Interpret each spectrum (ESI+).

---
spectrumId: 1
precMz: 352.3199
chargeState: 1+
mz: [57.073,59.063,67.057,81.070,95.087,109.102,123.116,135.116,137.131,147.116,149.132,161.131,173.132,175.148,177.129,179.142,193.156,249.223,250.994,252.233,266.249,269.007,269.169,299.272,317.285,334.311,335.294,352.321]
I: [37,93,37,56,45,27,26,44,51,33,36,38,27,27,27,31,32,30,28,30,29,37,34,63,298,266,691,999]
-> Composition C22H42NO2+; not identified further. (p = 0.99). Eluted at 50 s.
Peaks: 81.070 = C6H9+ | 95.087 = C7H11+ | 135.116 = C10H15+ | 147.116 = C11H15+ | 149.132 = C11H17+ | 179.142 = C12H19O+ loss of C10H23NO | 252.233 = C16H30NO+ loss of C6H12O | 266.249 = C17H32NO+ loss of C5H10O | 299.272 = C22H35+ loss of 2 H2O + NH3 | 317.285 = C22H37O+ loss of H2O + NH3 | 334.311 = C22H40NO+ loss of H2O | 335.294 = C22H39O2+ loss of NH3 | 352.321 = C22H42NO2+ (precursor)

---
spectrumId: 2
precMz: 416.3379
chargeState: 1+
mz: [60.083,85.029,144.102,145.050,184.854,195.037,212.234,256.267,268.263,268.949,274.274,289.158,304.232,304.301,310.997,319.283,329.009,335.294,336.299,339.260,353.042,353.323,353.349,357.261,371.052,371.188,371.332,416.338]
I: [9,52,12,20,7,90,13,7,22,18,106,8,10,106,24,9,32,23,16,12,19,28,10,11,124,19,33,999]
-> [M+H]+ of CAR 16:0;O, C23H45NO5 (rule-based lipid annotation). Eluted at 66 s.
Peaks: 85.029 = C4H5O2+ | 144.102 = C7H14NO2+ | 145.050 = C6H9O4+ | 268.263 = C17H34NO+ loss of C6H12O4 | 274.274 = C16H36NO2+ loss of C7H10O3 | 304.301 = C21H38N+ loss of C2H8O5 | 319.283 = C18H39O4+ loss of C5H7NO | 335.294 = C22H39O2+ loss of CH7NO3 | 416.338 = C23H46NO5+ (precursor)

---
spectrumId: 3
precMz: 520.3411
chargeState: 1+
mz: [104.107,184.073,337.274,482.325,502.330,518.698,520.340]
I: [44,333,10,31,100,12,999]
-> Lipid: LPC 18:2 (C26H50NO7P, [M+H]+). Eluted at 80 s.
Peaks: 104.107 = C5H14NO+ | 184.073 = C5H15NO4P+ | 482.325 = C23H49NO7P+ loss of C3H2 | 502.330 = C26H49NO6P+ loss of H2O | 520.340 = C26H51NO7P+ (precursor)

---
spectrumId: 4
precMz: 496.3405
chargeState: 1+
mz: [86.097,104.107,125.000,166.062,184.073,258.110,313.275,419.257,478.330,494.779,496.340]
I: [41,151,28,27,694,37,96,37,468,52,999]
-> lysophosphatidylcholine; LPC 16:0; C24H50NO7P; [M+H]+. Eluted at 96 s.
Peaks: 86.097 = C5H12N+ | 104.107 = C5H14NO+ | 125.000 = C2H6O4P+ | 184.073 = C5H15NO4P+ | 258.110 = C8H21NO6P+ | 313.275 = C19H37O3+ loss of C5H14NO4P | 419.257 = C21H40O6P+ loss of C3H11NO | 478.330 = C24H49NO6P+ loss of H2O | 496.340 = C24H51NO7P+ (precursor)

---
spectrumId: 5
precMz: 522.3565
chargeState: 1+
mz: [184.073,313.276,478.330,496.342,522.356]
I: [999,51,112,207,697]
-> Composition C26H53NO7P+; not identified further. Class: Glycerophospholipids. (p = 0.97). Eluted at 96 s.
Peaks: 184.073 = C5H15NO4P+ | 313.276 = C19H37O3+ | 478.330 = C24H49NO6P+ loss of C2H4O | 496.342 = C24H51NO7P+ loss of C2H2 | 522.356 = C26H53NO7P+ (precursor)

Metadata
Source: Rattus norvegicus
Preparation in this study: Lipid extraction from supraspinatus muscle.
This injection: setting: right shoulder; material: supraspinatus muscle; health: rotator cuff tear; time: 30 days after surgery
Project: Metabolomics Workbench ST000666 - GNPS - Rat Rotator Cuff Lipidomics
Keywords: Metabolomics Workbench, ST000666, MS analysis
